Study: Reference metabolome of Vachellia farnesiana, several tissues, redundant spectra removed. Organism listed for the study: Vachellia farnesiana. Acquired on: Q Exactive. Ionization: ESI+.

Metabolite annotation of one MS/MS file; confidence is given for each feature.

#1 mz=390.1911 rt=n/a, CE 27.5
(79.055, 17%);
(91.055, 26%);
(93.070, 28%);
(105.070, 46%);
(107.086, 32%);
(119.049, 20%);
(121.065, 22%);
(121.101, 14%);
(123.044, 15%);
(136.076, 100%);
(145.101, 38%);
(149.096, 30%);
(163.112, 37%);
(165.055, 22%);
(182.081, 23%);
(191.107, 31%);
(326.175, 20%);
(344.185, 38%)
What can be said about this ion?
C21H28NO6+; most likely C21H27NO6 as [M+H]+. No structure assigned. Class: Carboxylic acids and derivatives. (p = 0.91).
Peaks: 79.055 C6H7+; 91.055 C7H7+; 93.070 C7H9+; 105.070 C8H9+; 107.086 C8H11+; 119.049 C8H7O+; 121.065 C8H9O+; 121.101 C9H13+; 123.044 C7H7O2+; 136.076 C8H10NO+; 145.101 C11H13+; 149.096 C10H13O+; 163.112 C11H15O+; 165.055 C9H9O3+; 182.081 C9H12NO3+; 191.107 C12H15O2+ (C9H13NO4 lost); 326.175 C20H24NO3+ (CH2O2 + H2O lost); 344.185 C20H26NO4+ (CH2O2 lost)

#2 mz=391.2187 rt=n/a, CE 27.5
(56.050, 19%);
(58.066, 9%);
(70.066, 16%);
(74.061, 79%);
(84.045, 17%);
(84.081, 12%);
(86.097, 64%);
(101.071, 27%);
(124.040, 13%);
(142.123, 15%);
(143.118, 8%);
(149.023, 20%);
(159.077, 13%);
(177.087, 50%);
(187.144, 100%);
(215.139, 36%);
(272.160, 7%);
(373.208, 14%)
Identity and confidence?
C16H31N4O7+; most likely C16H30N4O7 as [M+H]+. No structure assigned. Class: Polypeptides. (p = 0.96).
Peaks: 56.050 C3H6N+; 58.066 C3H8N+; 70.066 C4H8N+; 74.061 C3H8NO+; 84.045 C4H6NO+; 84.081 C5H10N+; 86.097 C5H12N+; 101.071 C4H9N2O+; 124.040 C6H6NO2+; 142.123 C8H16NO+; 143.118 C7H15N2O+; 149.023 C8H5O3+; 159.077 C6H11N2O3+; 177.087 C6H13N2O4+; 187.144 C9H19N2O2+; 215.139 C10H19N2O3+ (C6H12N2O4 lost); 373.208 C16H29N4O6+ (H2O lost)

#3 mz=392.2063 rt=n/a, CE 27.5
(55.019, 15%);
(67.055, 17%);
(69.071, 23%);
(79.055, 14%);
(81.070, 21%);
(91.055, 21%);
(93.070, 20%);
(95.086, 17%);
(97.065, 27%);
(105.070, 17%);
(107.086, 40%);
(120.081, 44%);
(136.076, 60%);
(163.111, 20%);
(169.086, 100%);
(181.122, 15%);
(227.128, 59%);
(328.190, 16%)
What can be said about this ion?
C21H30NO6+; most likely C21H29NO6 as [M+H]+. No structure assigned. (p = 0.90).
Peaks: 55.019 C3H3O+; 67.055 C5H7+; 69.071 C5H9+; 79.055 C6H7+; 81.070 C6H9+; 91.055 C7H7+; 93.070 C7H9+; 95.086 C7H11+; 97.065 C6H9O+; 105.070 C8H9+; 107.086 C8H11+; 120.081 C8H10N+; 136.076 C8H10NO+; 163.111 C11H15O+; 169.086 C9H13O3+; 181.122 C11H17O2+; 227.128 C12H19O4+ (C9H11NO2 lost); 328.190 C20H26NO3+ (CH2O2 + H2O lost)

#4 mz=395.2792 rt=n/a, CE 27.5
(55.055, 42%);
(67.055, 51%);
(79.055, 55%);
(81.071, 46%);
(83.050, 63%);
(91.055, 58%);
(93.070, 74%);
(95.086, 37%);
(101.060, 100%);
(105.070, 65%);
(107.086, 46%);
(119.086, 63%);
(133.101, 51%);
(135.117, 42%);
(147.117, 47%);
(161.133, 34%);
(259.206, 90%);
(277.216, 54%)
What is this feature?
The ion is C23H39O5+. (p = 0.99).
Peaks: 55.055 C4H7+; 67.055 C5H7+; 79.055 C6H7+; 81.071 C6H9+; 83.050 C5H7O+; 91.055 C7H7+; 93.070 C7H9+; 95.086 C7H11+; 101.060 C5H9O2+; 105.070 C8H9+; 107.086 C8H11+; 119.086 C9H11+; 133.101 C10H13+; 135.117 C10H15+; 147.117 C11H15+; 161.133 C12H17+; 259.206 C18H27O+ (C5H12O4 lost); 277.216 C18H29O2+ (C5H10O3 lost)

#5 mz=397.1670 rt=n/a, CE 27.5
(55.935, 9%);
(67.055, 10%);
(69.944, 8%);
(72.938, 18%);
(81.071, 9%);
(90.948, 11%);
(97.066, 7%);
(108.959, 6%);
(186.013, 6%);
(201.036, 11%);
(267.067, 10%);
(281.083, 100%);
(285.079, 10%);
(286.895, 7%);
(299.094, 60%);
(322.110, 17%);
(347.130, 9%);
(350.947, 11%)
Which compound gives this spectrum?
Not annotated.

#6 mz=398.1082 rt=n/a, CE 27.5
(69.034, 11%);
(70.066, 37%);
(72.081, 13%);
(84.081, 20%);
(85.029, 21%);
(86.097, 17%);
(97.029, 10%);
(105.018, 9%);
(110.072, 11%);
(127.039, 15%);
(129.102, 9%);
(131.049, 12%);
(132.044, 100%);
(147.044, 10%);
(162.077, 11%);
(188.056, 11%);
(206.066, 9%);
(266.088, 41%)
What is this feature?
C17H20NO10+; most likely C17H19NO10 as [M+H]+. No structure assigned. (p = 0.96).
Possible structures for C17H19NO10 [M+H]+ (probability): N#CC(OC1OC(COC(=O)CC(=O)O)C(O)C(O)C1O)c1ccc(O)cc1 (in silico) 0.06; O=C(O)CC(=O)OCC1OC(Oc2cc3cc[nH]c3cc2O)C(O)C(O)C1O 0.05; not listed 0.89
Peaks: 69.034 C4H5O+; 70.066 C4H8N+; 72.081 C4H10N+; 84.081 C5H10N+; 85.029 C4H5O2+; 86.097 C5H12N+; 97.029 C5H5O2+; 105.018 C3H5O4+; 127.039 C6H7O3+; 131.049 C9H7O+; 132.044 C8H6NO+; 147.044 C9H7O2+; 162.077 C6H12NO4+; 188.056 C7H10NO5+; 206.066 C7H12NO6+ (C10H8O4 lost); 266.088 C9H16NO8+ (C8H4O2 lost)

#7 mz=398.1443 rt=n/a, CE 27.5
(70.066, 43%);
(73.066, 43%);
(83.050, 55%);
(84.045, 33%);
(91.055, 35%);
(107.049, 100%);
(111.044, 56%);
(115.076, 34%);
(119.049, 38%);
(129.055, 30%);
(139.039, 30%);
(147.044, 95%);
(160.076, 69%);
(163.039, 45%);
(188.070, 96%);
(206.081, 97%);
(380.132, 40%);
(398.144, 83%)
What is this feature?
The ion is C18H24NO9+. Class: Organooxygen compounds. (p = 0.99).
Peaks: 70.066 C4H8N+; 73.066 C4H9O+; 83.050 C5H7O+; 84.045 C4H6NO+; 91.055 C7H7+; 107.049 C7H7O+; 111.044 C6H7O2+; 115.076 C6H11O2+; 119.049 C8H7O+; 129.055 C6H9O3+; 139.039 C7H7O3+; 147.044 C9H7O2+; 160.076 C10H10NO+; 163.039 C9H7O3+; 188.070 C11H10NO2+; 206.081 C11H12NO3+ (C7H12O6 lost); 398.144 C18H24NO9+ precursor

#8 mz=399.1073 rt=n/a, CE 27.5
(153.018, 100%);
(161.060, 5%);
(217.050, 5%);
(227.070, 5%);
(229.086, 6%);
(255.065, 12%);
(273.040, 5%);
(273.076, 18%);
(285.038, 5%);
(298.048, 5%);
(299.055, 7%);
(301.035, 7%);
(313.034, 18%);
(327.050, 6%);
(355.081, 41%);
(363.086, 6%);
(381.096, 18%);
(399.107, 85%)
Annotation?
The ion is C21H19O8+. (p = 1.00).
Peaks: 153.018 C7H5O4+; 161.060 C10H9O2+; 217.050 C12H9O4+ (C9H10O4 lost); 227.070 C14H11O3+ (C7H8O5 lost); 229.086 C14H13O3+ (C7H6O5 lost); 255.065 C15H11O4+ (C6H8O4 lost); 273.040 C14H9O6+ (C7H10O2 lost); 273.076 C15H13O5+ (C6H6O3 lost); 299.055 C16H11O6+ (C5H8O2 lost); 301.035 C15H9O7+ (C6H10O lost); 313.034 C16H9O7+ (C5H10O lost); 327.050 C17H11O7+ (C4H8O lost); 355.081 C19H15O7+ (C2H4O lost); 363.086 C21H15O6+ (2 H2O lost); 381.096 C21H17O7+ (H2O lost); 399.107 C21H19O8+ precursor

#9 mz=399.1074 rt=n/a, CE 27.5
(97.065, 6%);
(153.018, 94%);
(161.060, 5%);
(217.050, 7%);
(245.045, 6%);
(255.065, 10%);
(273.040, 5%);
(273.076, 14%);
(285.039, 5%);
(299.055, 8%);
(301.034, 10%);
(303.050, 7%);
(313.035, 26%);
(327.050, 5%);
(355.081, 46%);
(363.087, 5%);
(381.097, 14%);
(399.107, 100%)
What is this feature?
The ion is C21H19O8+. (p = 1.00).
Peaks: 97.065 C6H9O+; 153.018 C7H5O4+; 161.060 C10H9O2+; 217.050 C12H9O4+ (C9H10O4 lost); 245.045 C13H9O5+ (C8H10O3 lost); 255.065 C15H11O4+ (C6H8O4 lost); 273.040 C14H9O6+ (C7H10O2 lost); 273.076 C15H13O5+ (C6H6O3 lost); 285.039 C15H9O6+ (C6H10O2 lost); 299.055 C16H11O6+ (C5H8O2 lost); 301.034 C15H9O7+ (C6H10O lost); 303.050 C15H11O7+ (C6H8O lost); 313.035 C16H9O7+ (C5H10O lost); 327.050 C17H11O7+ (C4H8O lost); 355.081 C19H15O7+ (C2H4O lost); 363.087 C21H15O6+ (2 H2O lost); 381.097 C21H17O7+ (H2O lost); 399.107 C21H19O8+ precursor

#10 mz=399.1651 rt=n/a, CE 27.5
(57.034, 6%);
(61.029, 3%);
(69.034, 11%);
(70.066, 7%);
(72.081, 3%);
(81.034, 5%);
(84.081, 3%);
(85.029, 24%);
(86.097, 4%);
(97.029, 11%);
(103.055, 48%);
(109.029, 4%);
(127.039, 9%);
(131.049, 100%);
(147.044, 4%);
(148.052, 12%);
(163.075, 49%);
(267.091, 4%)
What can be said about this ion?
The ion is C19H27O9+. (p = 1.00).
Peaks: 57.034 C3H5O+; 69.034 C4H5O+; 81.034 C5H5O+; 85.029 C4H5O2+; 97.029 C5H5O2+; 103.055 C8H7+; 109.029 C6H5O2+; 127.039 C6H7O3+; 131.049 C9H7O+; 148.052 C9H8O2+•; 163.075 C10H11O2+

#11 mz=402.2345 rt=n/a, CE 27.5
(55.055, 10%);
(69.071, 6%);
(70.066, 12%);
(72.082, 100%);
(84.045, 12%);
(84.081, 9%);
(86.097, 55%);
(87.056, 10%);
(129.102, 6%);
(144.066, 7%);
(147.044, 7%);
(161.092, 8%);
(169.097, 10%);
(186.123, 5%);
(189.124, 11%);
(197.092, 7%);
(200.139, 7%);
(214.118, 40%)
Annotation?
C17H32N5O6+; most likely C17H31N5O6 as [M+H]+. No structure assigned. (p = 0.95).
Peaks: 55.055 C4H7+; 69.071 C5H9+; 70.066 C4H8N+; 72.082 C4H10N+; 84.045 C4H6NO+; 84.081 C5H10N+; 86.097 C5H12N+; 87.056 C3H7N2O+; 129.102 C6H13N2O+; 144.066 C6H10NO3+; 147.044 C9H7O2+; 161.092 C6H13N2O3+; 169.097 C8H13N2O2+; 186.123 C8H16N3O2+; 189.124 C8H17N2O3+; 197.092 C9H13N2O3+; 200.139 C9H18N3O2+; 214.118 C9H16N3O3+ (C8H16N2O3 lost)

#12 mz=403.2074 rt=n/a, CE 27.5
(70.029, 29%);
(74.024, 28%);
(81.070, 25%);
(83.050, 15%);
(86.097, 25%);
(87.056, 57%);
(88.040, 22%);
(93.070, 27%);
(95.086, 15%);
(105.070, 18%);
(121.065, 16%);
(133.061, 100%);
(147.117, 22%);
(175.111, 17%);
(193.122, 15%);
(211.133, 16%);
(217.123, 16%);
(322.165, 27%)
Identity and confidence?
C18H31N2O8+; most likely C18H30N2O8 as [M+H]+. No structure assigned. (p = 0.96).
Peaks: 70.029 C3H4NO+; 74.024 C2H4NO2+; 81.070 C6H9+; 83.050 C5H7O+; 86.097 C5H12N+; 87.056 C3H7N2O+; 88.040 C3H6NO2+; 93.070 C7H9+; 95.086 C7H11+; 105.070 C8H9+; 121.065 C8H9O+; 133.061 C4H9N2O3+; 147.117 C11H15+; 175.111 C12H15O+; 193.122 C12H17O2+; 211.133 C12H19O3+ (C6H12N2O5 lost); 217.123 C14H17O2+ (C4H14N2O6 lost); 322.165 C17H24NO5+ (CH7NO3 lost)

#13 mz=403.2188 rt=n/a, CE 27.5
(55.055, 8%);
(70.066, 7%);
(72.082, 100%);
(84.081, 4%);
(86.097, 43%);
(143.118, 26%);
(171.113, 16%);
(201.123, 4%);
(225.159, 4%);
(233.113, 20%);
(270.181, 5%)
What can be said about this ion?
C17H31N4O7+; most likely C17H30N4O7 as [M+H]+. No structure assigned. (p = 0.98).
Possible structures for C17H30N4O7 [M+H]+ (probability): CC(C)CC(NC(=O)CN)C(=O)NC(C(=O)NC(CC(=O)O)C(=O)O)C(C)C (in silico) 0.07; CCC(C)C(NC(=O)CN)C(=O)NC(C(=O)NC(CC(=O)O)C(=O)O)C(C)C (in silico) 0.04; not listed 0.89
Peaks: 55.055 C4H7+; 70.066 C4H8N+; 72.082 C4H10N+; 86.097 C5H12N+; 143.118 C7H15N2O+; 171.113 C8H15N2O2+; 233.113 C9H17N2O5+ (C8H14N2O2 lost); 270.181 C13H24N3O3+ (C4H7NO4 lost)

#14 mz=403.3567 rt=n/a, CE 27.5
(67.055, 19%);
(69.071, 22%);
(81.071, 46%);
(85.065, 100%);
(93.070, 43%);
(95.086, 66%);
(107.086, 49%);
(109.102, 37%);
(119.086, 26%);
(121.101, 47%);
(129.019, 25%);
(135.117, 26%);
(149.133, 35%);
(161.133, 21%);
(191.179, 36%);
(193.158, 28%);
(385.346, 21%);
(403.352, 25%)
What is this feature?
The ion is C27H47O2+. (p = 1.00).
Peaks: 67.055 C5H7+; 69.071 C5H9+; 81.071 C6H9+; 85.065 C5H9O+; 93.070 C7H9+; 95.086 C7H11+; 107.086 C8H11+; 109.102 C8H13+; 119.086 C9H11+; 121.101 C9H13+; 135.117 C10H15+; 149.133 C11H17+; 161.133 C12H17+; 191.179 C14H23+; 193.158 C13H21O+; 385.346 C27H45O+ (H2O lost)

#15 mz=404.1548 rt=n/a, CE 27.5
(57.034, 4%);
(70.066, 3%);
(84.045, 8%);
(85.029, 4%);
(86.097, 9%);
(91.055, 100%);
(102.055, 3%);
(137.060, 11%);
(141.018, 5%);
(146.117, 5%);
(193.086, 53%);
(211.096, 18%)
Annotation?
The ion is C17H26NO10+. Class: Organooxygen compounds. (p = 1.00).
Peaks: 57.034 C3H5O+; 91.055 C7H7+; 137.060 C8H9O2+; 141.018 C6H5O4+; 193.086 C11H13O3+; 211.096 C11H15O4+ (C6H11NO6 lost)

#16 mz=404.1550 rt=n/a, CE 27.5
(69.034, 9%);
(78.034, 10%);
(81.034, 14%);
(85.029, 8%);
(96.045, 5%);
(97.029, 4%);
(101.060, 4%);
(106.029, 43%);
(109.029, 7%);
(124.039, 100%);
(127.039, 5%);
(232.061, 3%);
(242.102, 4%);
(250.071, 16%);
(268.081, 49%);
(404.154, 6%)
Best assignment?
C17H26NO10+; most likely C17H25NO10 as [M+H]+. No structure assigned. (p = 0.96).
Peaks: 69.034 C4H5O+; 78.034 C5H4N+; 81.034 C5H5O+; 85.029 C4H5O2+; 96.045 C5H6NO+; 97.029 C5H5O2+; 101.060 C5H9O2+; 106.029 C6H4NO+; 109.029 C6H5O2+; 124.039 C6H6NO2+; 127.039 C6H7O3+; 268.081 C12H14NO6+ (C5H12O4 lost); 404.154 C17H26NO10+ precursor

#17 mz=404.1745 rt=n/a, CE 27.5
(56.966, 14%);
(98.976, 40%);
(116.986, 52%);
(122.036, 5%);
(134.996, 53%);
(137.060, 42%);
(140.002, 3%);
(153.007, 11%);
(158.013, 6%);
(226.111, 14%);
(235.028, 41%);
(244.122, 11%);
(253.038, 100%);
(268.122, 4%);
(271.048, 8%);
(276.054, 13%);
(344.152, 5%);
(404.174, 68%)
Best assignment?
No annotation.

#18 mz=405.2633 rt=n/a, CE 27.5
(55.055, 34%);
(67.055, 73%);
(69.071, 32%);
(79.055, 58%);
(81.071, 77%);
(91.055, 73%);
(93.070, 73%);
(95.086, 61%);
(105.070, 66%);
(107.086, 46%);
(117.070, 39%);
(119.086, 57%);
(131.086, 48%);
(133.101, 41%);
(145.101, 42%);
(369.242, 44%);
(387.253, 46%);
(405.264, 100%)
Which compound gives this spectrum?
The ion is C24H37O5+. (p = 0.99).
Peaks: 55.055 C4H7+; 67.055 C5H7+; 69.071 C5H9+; 79.055 C6H7+; 81.071 C6H9+; 91.055 C7H7+; 93.070 C7H9+; 95.086 C7H11+; 105.070 C8H9+; 107.086 C8H11+; 117.070 C9H9+; 119.086 C9H11+; 131.086 C10H11+; 133.101 C10H13+; 145.101 C11H13+; 387.253 C24H35O4+ (H2O lost); 405.264 C24H37O5+ precursor

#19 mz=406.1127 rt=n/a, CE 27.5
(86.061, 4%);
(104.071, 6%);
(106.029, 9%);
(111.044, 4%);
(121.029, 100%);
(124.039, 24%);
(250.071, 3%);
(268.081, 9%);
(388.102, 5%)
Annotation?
C19H20NO9+; most likely C19H19NO9 as [M+H]+. No structure assigned. (p = 0.96).
Possible structures for C19H19NO9 [M+H]+ (probability): O=C(OCC1OC(OC(=O)c2ccc(O)cc2)C(O)C(O)C1O)c1cccnc1 (in silico) 0.16; O=C(OCC1OC(OC(=O)c2cccnc2)C(O)C(O)C1O)c1ccc(O)cc1 (in silico) 0.03; not listed 0.81
Peaks: 104.071 C4H10NO2+; 106.029 C6H4NO+; 121.029 C7H5O2+; 124.039 C6H6NO2+; 268.081 C12H14NO6+ (C7H6O3 lost); 388.102 C19H18NO8+ (H2O lost)

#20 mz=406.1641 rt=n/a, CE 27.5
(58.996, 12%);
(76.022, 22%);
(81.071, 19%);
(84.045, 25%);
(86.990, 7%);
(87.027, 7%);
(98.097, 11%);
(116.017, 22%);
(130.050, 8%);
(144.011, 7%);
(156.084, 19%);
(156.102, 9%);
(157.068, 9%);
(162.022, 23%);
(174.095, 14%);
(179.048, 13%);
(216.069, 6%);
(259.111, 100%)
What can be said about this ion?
C16H28N3O7S+; most likely C16H27N3O7S as [M+H]+. No structure assigned. Class: Carboxylic acids and derivatives. (p = 0.93).
Possible structures for C16H27N3O7S [M+H]+ (probability): CCCC(CC=O)SCC(NC(=O)CCC(N)C(=O)O)C(=O)NCC(=O)O 0.30; not listed 0.70
Peaks: 58.996 C2H3S+; 76.022 C2H6NS+; 81.071 C6H9+; 84.045 C4H6NO+; 86.990 C3H3OS+; 87.027 C4H7S+; 98.097 C6H12N+; 116.017 C4H6NOS+; 130.050 C5H8NO3+; 144.011 C5H6NO2S+; 156.084 C8H14NS+; 156.102 C8H14NO2+; 157.068 C8H13OS+; 162.022 C5H8NO3S+; 174.095 C8H16NOS+; 216.069 C9H14NO3S+ (C7H14N2O4 lost); 259.111 C11H19N2O3S+ (C5H9NO4 lost)

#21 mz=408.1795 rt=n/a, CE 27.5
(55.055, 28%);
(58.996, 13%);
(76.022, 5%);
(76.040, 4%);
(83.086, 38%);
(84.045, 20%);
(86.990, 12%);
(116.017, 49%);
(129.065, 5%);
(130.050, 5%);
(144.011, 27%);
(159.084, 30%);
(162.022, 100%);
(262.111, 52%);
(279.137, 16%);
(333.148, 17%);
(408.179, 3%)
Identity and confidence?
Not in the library, but it fragments like S-hexyl-glutathione (CCCCCCSCC(NC(=O)CCC(N)C(=O)O)C(=O)NCC(=O)O) offset by +15.9949 = +O. Ion C16H30N3O7S+, neutral C16H29N3O7S. Treat the relationship as a lead only.
Peaks: 55.055 C4H7+; 58.996 C2H3S+; 76.022 C2H6NS+; 76.040 C2H6NO2+; 83.086 C6H11+; 84.045 C4H6NO+; 86.990 C3H3OS+; 116.017 C4H6NOS+; 129.065 C5H9N2O2+; 130.050 C5H8NO3+; 144.011 C5H6NO2S+; 159.084 C8H15OS+; 162.022 C5H8NO3S+; 262.111 C11H20NO4S+ (C5H10N2O3 lost); 279.137 C11H23N2O4S+ (C5H7NO3 lost); 333.148 C14H25N2O5S+ (C2H5NO2 lost); 408.179 C16H30N3O7S+ precursor

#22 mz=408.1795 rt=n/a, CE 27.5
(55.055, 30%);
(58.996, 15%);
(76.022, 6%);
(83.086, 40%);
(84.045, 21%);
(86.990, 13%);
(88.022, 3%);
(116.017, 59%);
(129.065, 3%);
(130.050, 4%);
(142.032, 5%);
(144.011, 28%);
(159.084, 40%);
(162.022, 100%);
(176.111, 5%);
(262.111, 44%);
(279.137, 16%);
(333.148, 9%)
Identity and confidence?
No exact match. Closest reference: S-hexyl-glutathione, CCCCCCSCC(NC(=O)CCC(N)C(=O)O)C(=O)NCC(=O)O ([M+H]+ 392.1850), shifted by +15.9949 (+O). So [M+H]+ of C16H29N3O7S. The link is tentative.
Peaks: 55.055 C4H7+; 58.996 C2H3S+; 76.022 C2H6NS+; 83.086 C6H11+; 84.045 C4H6NO+; 86.990 C3H3OS+; 88.022 C3H6NS+; 116.017 C4H6NOS+; 129.065 C5H9N2O2+; 130.050 C5H8NO3+; 144.011 C5H6NO2S+; 159.084 C8H15OS+; 162.022 C5H8NO3S+; 176.111 C8H18NOS+; 262.111 C11H20NO4S+ (C5H10N2O3 lost); 279.137 C11H23N2O4S+ (C5H7NO3 lost); 333.148 C14H25N2O5S+ (C2H5NO2 lost)

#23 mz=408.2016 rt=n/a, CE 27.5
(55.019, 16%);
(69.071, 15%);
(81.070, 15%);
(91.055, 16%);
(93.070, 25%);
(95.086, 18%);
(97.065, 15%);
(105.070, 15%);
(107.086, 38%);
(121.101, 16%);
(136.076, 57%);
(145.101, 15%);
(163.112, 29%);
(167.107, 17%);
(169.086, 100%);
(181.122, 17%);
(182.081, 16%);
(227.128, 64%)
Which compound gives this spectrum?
C21H30NO7+; most likely C21H29NO7 as [M+H]+. No structure assigned. Class: Carboxylic acids and derivatives. (p = 0.94).
Peaks: 55.019 C3H3O+; 69.071 C5H9+; 81.070 C6H9+; 91.055 C7H7+; 93.070 C7H9+; 95.086 C7H11+; 97.065 C6H9O+; 105.070 C8H9+; 107.086 C8H11+; 121.101 C9H13+; 136.076 C8H10NO+; 145.101 C11H13+; 163.112 C11H15O+; 167.107 C10H15O2+; 169.086 C9H13O3+; 181.122 C11H17O2+; 182.081 C9H12NO3+; 227.128 C12H19O4+ (C9H11NO3 lost)

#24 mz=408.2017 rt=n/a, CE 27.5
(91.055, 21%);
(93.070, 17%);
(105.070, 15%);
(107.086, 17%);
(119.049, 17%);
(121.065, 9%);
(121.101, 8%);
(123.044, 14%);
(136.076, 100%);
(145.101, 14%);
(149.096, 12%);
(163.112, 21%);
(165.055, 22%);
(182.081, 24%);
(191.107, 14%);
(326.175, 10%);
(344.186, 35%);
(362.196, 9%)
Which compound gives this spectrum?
C21H30NO7+; most likely C21H29NO7 as [M+H]+. No structure assigned. (p = 0.94).
Peaks: 91.055 C7H7+; 93.070 C7H9+; 105.070 C8H9+; 107.086 C8H11+; 119.049 C8H7O+; 121.065 C8H9O+; 121.101 C9H13+; 123.044 C7H7O2+; 136.076 C8H10NO+; 145.101 C11H13+; 149.096 C10H13O+; 163.112 C11H15O+; 165.055 C9H9O3+; 182.081 C9H12NO3+; 191.107 C12H15O2+; 326.175 C20H24NO3+ (CH6O4 lost); 344.186 C20H26NO4+ (CH2O2 + H2O lost); 362.196 C20H28NO5+ (CH2O2 lost)

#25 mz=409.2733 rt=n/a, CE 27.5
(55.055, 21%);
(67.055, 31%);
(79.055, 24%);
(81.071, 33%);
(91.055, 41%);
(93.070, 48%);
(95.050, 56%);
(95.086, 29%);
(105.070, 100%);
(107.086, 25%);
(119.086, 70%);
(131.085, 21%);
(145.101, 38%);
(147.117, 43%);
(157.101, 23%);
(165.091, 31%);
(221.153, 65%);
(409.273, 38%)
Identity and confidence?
The ion is C27H37O3+. (p = 0.99).
Peaks: 55.055 C4H7+; 67.055 C5H7+; 79.055 C6H7+; 81.071 C6H9+; 91.055 C7H7+; 93.070 C7H9+; 95.050 C6H7O+; 95.086 C7H11+; 105.070 C8H9+; 107.086 C8H11+; 119.086 C9H11+; 131.085 C10H11+; 145.101 C11H13+; 147.117 C11H15+; 157.101 C12H13+; 165.091 C10H13O2+; 221.153 C14H21O2+ (C13H16O lost); 409.273 C27H37O3+ precursor

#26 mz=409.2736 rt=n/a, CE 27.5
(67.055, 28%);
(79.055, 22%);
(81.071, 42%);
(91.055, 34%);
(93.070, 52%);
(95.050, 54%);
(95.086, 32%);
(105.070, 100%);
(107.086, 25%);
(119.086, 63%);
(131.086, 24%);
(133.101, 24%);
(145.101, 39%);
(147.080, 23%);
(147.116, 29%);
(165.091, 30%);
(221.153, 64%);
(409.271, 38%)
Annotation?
The ion is C27H37O3+. (p = 0.99).
Peaks: 67.055 C5H7+; 79.055 C6H7+; 81.071 C6H9+; 91.055 C7H7+; 93.070 C7H9+; 95.050 C6H7O+; 95.086 C7H11+; 105.070 C8H9+; 107.086 C8H11+; 119.086 C9H11+; 131.086 C10H11+; 133.101 C10H13+; 145.101 C11H13+; 147.080 C10H11O+; 147.116 C11H15+; 165.091 C10H13O2+; 221.153 C14H21O2+ (C13H16O lost); 409.271 C27H37O3+ precursor

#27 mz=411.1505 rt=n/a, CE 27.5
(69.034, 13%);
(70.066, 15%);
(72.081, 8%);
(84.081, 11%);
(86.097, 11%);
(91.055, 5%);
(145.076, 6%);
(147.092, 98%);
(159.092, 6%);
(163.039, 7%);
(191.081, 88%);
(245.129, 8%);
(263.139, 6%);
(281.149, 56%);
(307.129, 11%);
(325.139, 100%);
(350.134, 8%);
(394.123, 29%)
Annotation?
Unknown.

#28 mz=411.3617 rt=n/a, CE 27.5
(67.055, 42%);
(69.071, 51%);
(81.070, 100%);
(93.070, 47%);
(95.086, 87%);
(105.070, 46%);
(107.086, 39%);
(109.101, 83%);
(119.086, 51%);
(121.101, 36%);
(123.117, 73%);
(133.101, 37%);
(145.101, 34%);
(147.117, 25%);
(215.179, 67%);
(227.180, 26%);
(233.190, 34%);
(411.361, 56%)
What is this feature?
The ion is C29H47O+. (p = 0.99).
Possible structures (probability): C=C(C)C(O)CCC(C)C1CCC2(C)C3=C(CCC12C)C1(C)CCC(O)C(C)C1CC3 as [M+H-H2O]+ 0.08; 4alpha-methyl-5alpha-ergosta-8,14,24(28)-trien-3beta-ol, C=C(CCC(C)C1CC=C2C3=C(CCC21C)C1(C)CCC(O)C(C)C1CC3)C(C)C as [M+H]+ 0.05; not listed 0.87
Peaks: 67.055 C5H7+; 69.071 C5H9+; 81.070 C6H9+; 93.070 C7H9+; 95.086 C7H11+; 105.070 C8H9+; 107.086 C8H11+; 109.101 C8H13+; 119.086 C9H11+; 121.101 C9H13+; 123.117 C9H15+; 133.101 C10H13+; 145.101 C11H13+; 147.117 C11H15+; 215.179 C16H23+ (C13H24O lost); 227.180 C17H23+ (C12H24O lost); 233.190 C16H25O+ (C13H22 lost); 411.361 C29H47O+ precursor

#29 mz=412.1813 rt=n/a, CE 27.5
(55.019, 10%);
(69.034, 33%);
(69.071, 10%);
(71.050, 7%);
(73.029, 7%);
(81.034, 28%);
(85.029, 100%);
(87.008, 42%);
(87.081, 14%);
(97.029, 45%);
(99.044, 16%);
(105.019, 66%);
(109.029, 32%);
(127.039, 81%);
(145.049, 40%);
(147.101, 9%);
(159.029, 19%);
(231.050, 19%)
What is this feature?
C16H30NO11+; most likely C16H26O11 as [M+NH4]+. No structure assigned. (p = 0.98).
Peaks: 55.019 C3H3O+; 69.034 C4H5O+; 69.071 C5H9+; 71.050 C4H7O+; 73.029 C3H5O2+; 81.034 C5H5O+; 85.029 C4H5O2+; 87.008 C3H3O3+; 87.081 C5H11O+; 97.029 C5H5O2+; 99.044 C5H7O2+; 105.019 C3H5O4+; 109.029 C6H5O2+; 127.039 C6H7O3+; 145.049 C6H9O4+; 147.101 C7H15O3+; 159.029 C6H7O5+
